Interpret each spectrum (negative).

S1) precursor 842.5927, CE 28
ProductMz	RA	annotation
168.0427	437	C4H11NO4P-
269.2490	4453	C17H33O2-
279.2332	664	C18H31O2-
300.9733	425
305.2495	10000	C20H33O2-
306.2527	658
782.5727	6230	C44H81NO8P- loss of C2H4O2
783.5776	903
842.5944	823	C46H85NO10P- (precursor)
Best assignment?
Fragments are those of a phosphatidylcholine. Mass fits PC 17:0_20:3, C45H84NO8P, as [M+HCOO]-. Retention 520 s.

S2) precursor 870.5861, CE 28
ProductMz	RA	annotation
69.0338	406	C4H5O-
78.9585	573	O3P-
89.0247	1076	C3H5O3-
112.9863	1098
115.0404	2262	C5H7O3-
152.9957	471	C3H6O5P-
168.0431	701	C4H11NO4P-
203.1798	454
224.0690	630	C7H15NO5P-
257.2274	1165	C19H29-
283.2646	7661	C18H35O2-
284.2662	504
301.2193	1361
319.2295	2002	C20H31O3-
508.3363	706
810.5668	10000	C45H81NO9P- loss of C2H4O2
811.5673	1495
870.5818	1793	C47H85NO11P- (precursor)
Which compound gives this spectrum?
C47H85NO11P-; most likely C46H84NO9P as [M+HCOO]-. No structure assigned. Confidence 0.94. Retention 492 s.

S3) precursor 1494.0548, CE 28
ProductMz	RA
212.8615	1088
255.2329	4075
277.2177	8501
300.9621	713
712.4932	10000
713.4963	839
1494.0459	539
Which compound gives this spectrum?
No confident match or formula. Retention 503 s.

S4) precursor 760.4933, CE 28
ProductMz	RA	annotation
59.0140	564	C2H3O2-
78.9587	844	O3P-
140.0121	1296	C2H7NO4P-
196.0387	1014	C5H11NO5P-
227.1808	603	C17H23-
253.2174	587	C16H29O2-
255.2334	10000	C16H31O2-
256.2363	604
281.2274	2646	C21H29-
325.2180	2896	C22H29O2-
327.2340	403	C22H31O2-
452.2800	731
760.4945	8857	C43H71NO8P- (precursor)
What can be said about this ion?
C43H71NO8P-; most likely C43H72NO8P as [M-H]-. No structure assigned. Likely class: Glycerophospholipids. Confidence 0.96. Retention 495 s.

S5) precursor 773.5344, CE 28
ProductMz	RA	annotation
78.9587	1407	O3P-
152.9962	1665	C3H6O5P-
168.0426	566
171.0066	641	C3H8O6P-
255.2330	3528	C16H31O2-
256.2356	406
279.2323	1250	C18H31O2-
281.2495	2236	C18H33O2-
283.2624	544
300.9509	942
307.2271	583	C19H31O3-
307.2650	10000	C20H35O2-
308.2669	919
713.5593	880
773.5336	3882	C42H78O10P- (precursor)
Which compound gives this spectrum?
Lipid: PG 36:2 (C42H79O10P, [M-H]-). Retention 511 s.

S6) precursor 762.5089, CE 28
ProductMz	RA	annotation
59.0142	748	C2H3O2-
78.9587	1331	O3P-
140.0121	1141	C2H7NO4P-
168.0435	894	C4H11NO4P-
196.0381	841	C5H11NO5P-
229.1956	518	C17H25-
255.2332	10000	C16H31O2-
256.2374	795
279.2340	512	C18H31O2-
281.2484	1564	C18H33O2-
283.2436	2023	C21H31-
300.9376	418
300.9743	861
301.2174	973	C20H29O2-
303.2349	864
327.2338	5186	C22H31O2-
328.2368	577
452.2791	475	C21H43NO7P-
703.5396	1002
762.5090	8398	C43H73NO8P- (precursor)
Best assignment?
phosphatidylethanolamine; PE 16:0_22:6; C43H74NO8P; [M-H]-. Retention 503 s.

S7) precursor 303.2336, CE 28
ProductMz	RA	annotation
59.0140	466	C2H3O2-
83.9702	474
217.2497	453
259.2430	1063	C19H31- loss of CO2
303.2339	10000	C20H31O2- (precursor)
Identity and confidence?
Ion formula C20H31O2-; adduct and structure open. Likely class: Fatty Acyls. Possibly formed in the source. Confidence 0.99. Retention 500 s.

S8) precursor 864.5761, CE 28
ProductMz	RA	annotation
142.0081	1044
269.2488	5283	C17H33O2-
300.9507	1849
327.2334	3013	C22H31O2-
804.5585	10000	C46H79NO8P- loss of C2H4O2
805.5581	1505
864.5661	1528
What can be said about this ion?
Fragments are those of a phosphatidylcholine. Mass fits PC 17:0_22:6, C47H82NO8P, as [M+HCOO]-. Retention 510 s.

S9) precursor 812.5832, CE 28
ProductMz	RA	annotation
78.9587	4155	O3P-
96.9696	712	H2O4P-
152.9962	5459	C3H6O5P-
259.2434	892	C19H31-
279.2327	817	C18H31O2-
283.2648	7070	C18H35O2-
284.2683	4998
285.2718	1776
300.9464	923
300.9897	566
303.2339	10000	C20H31O2-
304.2378	1276
305.2471	1455
309.2803	674	C20H37O2-
349.2750	804	C22H37O3-
419.2570	893	C21H40O6P-
420.2593	861
437.2655	522
466.3301	1672	C23H49NO6P-
725.5072	2178
752.5621	7671	C43H79NO7P- loss of C2H4O2
753.5616	1043
Which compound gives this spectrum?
C45H83NO9P-; most likely C44H82NO7P as [M+HCOO]-. No structure assigned. Confidence 0.91. Retention 519 s.

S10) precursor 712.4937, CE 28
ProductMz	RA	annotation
255.2333	5479	C16H31O2-
277.1822	410	C17H25O3-
277.2177	10000	C18H29O2-
278.2214	475
279.2332	871	C18H31O2-
300.9657	432
712.4935	5151	C39H71NO8P- (precursor)
Best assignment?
phosphatidylethanolamine; PE 16:0_18:3; C39H72NO8P; [M-H]-. Chain lengths come from the fragments; sn-positions and double-bond positions are open. Retention 507 s.

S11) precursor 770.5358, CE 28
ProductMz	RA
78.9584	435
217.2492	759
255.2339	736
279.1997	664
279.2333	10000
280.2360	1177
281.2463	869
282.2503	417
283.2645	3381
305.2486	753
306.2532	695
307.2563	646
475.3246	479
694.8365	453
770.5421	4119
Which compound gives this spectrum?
No confident match or formula. Retention 512 s.

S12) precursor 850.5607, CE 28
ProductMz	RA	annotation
78.9587	571	O3P-
168.0432	720	C4H11NO4P-
224.0693	544	C7H15NO5P-
259.2440	898	C19H31-
279.2333	7417	C18H31O2-
280.2365	536
303.2338	9561	C20H31O2-
304.2368	674
504.3133	403
790.5410	10000	C45H77NO8P- loss of C2H4O2
791.5436	1470
850.5621	1182	C47H81NO10P- (precursor)
What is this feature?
PC 18:2_20:4, C46H80NO8P, [M+HCOO]-; phosphatidylcholine by its class-specific fragments. Double-bond positions are not determined. Retention 489 s.

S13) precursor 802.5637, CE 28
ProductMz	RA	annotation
168.0433	415	C4H11NO4P-
253.2177	4451	C16H29O2-
255.2333	940	C16H31O2-
279.2334	2384	C18H31O2-
281.2491	10000	C18H33O2-
282.2526	688
742.5408	4880	C41H77NO8P- loss of C2H4O2
743.5443	803
802.5585	873	C43H81NO10P- (precursor)
Which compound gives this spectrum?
[M+HCOO]- of PC 16:1_18:1, C42H80NO8P (rule-based lipid annotation). Retention 504 s.

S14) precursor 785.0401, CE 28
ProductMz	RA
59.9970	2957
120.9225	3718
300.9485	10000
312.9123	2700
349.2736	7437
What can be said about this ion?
Unassigned. Retention 524 s.

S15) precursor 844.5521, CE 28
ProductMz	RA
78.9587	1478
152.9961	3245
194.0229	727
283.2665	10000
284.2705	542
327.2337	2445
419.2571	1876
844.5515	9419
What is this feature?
Unknown. Retention 500 s.

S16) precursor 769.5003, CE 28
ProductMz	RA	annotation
78.9589	1373	O3P-
152.9961	2252	C3H6O5P-
171.0064	925	C3H8O6P-
255.2331	9351	C16H31O2-
256.2354	1300
259.2428	912	C19H31-
279.2333	5166	C18H31O2-
280.2373	3552
281.2465	1432
282.2510	836
300.9574	2115
303.2338	10000	C20H31O2-
303.2729	533
304.2386	649
391.2258	403	C19H36O6P-
769.5109	8799	C42H74O10P- (precursor)
Annotation?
Fragments are those of a phosphatidylglycerol (or its isomer BMP). Mass fits PG 36:4, C42H75O10P, as [M-H]-. Retention 496 s.

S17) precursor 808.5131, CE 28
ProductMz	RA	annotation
78.9587	3848	O3P-
96.9698	592	H2O4P-
152.9962	6543	C3H6O5P-
253.2172	422	C16H29O2-
255.2333	4141	C16H31O2-
256.2367	770
281.2491	10000	C18H33O2-
282.2526	740
303.2336	1798	C20H31O2-
329.2508	565
391.2264	461	C19H36O6P-
417.2422	1214	C21H38O6P-
435.2503	640
721.4827	2358	C41H70O8P- loss of C3H5NO2
808.5153	5205	C44H75NO10P- (precursor)
What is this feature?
Lipid: PS 18:1_20:4 (C44H76NO10P, [M-H]-). Retention 493 s.

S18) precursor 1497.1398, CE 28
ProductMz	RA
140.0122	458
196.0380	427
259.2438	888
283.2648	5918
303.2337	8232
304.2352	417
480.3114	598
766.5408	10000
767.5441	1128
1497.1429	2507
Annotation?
Not annotated. Retention 528 s.

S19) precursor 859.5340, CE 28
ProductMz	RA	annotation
78.9586	2063	O3P-
152.9964	2417	C3H6O5P-
241.0116	5508	C6H10O8P-
255.2329	4900	C16H31O2-
283.2639	1769	C18H35O2-
300.9438	4092
300.9849	3137
305.2489	3484	C20H33O2-
309.2779	1525
518.5961	1541
519.8651	1433
859.5336	10000	C45H80O13P- (precursor)
Annotation?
Fragments are those of a phosphatidylinositol. Mass fits PI 16:0_20:3, C45H81O13P, as [M-H]-. Retention 510 s.

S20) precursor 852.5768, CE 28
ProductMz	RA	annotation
78.9587	653	O3P-
168.0433	687	C4H11NO4P-
224.0690	472	C7H15NO5P-
255.2336	1975	C16H31O2-
257.2282	1365	C19H29-
283.2646	5015	C18H35O2-
285.2615	421
301.2182	3999	C20H29O2-
303.2356	492
329.2496	1469	C22H33O2-
508.3441	457
792.5565	10000	C45H79NO8P- loss of C2H4O2
793.5643	1445	C45H80NO8P-•
852.5780	1307	C47H83NO10P- (precursor)
Identity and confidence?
PC 38:5, C46H82NO8P, [M+HCOO]-; phosphatidylcholine by its class-specific fragments. Retention 514 s.

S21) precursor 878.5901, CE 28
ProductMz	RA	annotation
78.9584	466	O3P-
168.0426	464	C4H11NO4P-
224.0693	466	C7H15NO5P-
281.2496	3528	C18H33O2-
303.2334	3025	C20H31O2-
307.2654	2212	C20H35O2-
329.2497	3909	C22H33O2-
818.5713	10000	C47H81NO8P- loss of C2H4O2
819.5749	1509
878.5946	1484	C49H85NO10P- (precursor)
What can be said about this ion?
phosphatidylcholine; PC 40:6; C48H84NO8P; [M+HCOO]-. Retention 504 s.

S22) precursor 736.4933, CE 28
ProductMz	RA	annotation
59.0140	484	C2H3O2-
78.9584	723	O3P-
140.0121	1011	C2H7NO4P-
196.0390	487	C5H11NO5P-
241.2174	426	C15H29O2-
253.2176	7134	C16H29O2-
254.2184	614
255.2330	667	C16H31O2-
259.2429	694	C19H31-
300.9409	666
300.9834	995
303.2339	10000	C20H31O2-
304.2362	603
450.2612	569
736.4943	7231	C41H71NO8P- (precursor)
Identity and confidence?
Head-group and chain ions give phosphatidylethanolamine: PE 16:1_20:4, C41H72NO8P, [M-H]-. Retention 496 s.

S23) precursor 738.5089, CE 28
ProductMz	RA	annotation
78.9588	486	O3P-
140.0122	647	C2H7NO4P-
196.0379	476	C5H11NO5P-
253.2176	452	C16H29O2-
277.2179	6079	C18H29O2-
278.2209	490
279.2333	10000	C18H31O2-
280.2372	837
281.2490	5151	C18H33O2-
287.2871	446
300.9534	869
305.2502	1179	C20H33O2-
738.5102	6309	C41H73NO8P- (precursor)
What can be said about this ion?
phosphatidylethanolamine; PE 36:4; C41H74NO8P; [M-H]-. Retention 504 s.

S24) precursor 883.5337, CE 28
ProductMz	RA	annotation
78.9587	1870	O3P-
96.9699	559	H2O4P-
152.9963	1755	C3H6O5P-
223.0017	836	C6H8O7P-
241.0123	4294	C6H10O8P-
257.2282	527	C19H29-
259.0226	314	C6H12O9P-
281.2487	864	C18H33O2-
283.2646	5376	C18H35O2-
284.2678	275
297.0362	492
300.9760	287	C10H6O9P-
301.2179	2078	C20H29O2-
303.2336	392	C20H31O2-
315.0499	253	C9H16O10P-
419.2584	713
581.3091	454	C27H50O11P-
883.5361	10000	C47H80O13P- (precursor)
Identity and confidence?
phosphatidylinositol; PI 18:0_20:5; C47H81O13P; [M-H]-. Retention 498 s.

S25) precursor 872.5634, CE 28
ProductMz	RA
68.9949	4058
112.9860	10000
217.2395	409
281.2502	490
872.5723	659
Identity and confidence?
No confident match or formula. Retention 523 s.

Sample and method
Source: Mus musculus
Acquired on: Thermo Q Exactive HF hybrid Orbitrap
Study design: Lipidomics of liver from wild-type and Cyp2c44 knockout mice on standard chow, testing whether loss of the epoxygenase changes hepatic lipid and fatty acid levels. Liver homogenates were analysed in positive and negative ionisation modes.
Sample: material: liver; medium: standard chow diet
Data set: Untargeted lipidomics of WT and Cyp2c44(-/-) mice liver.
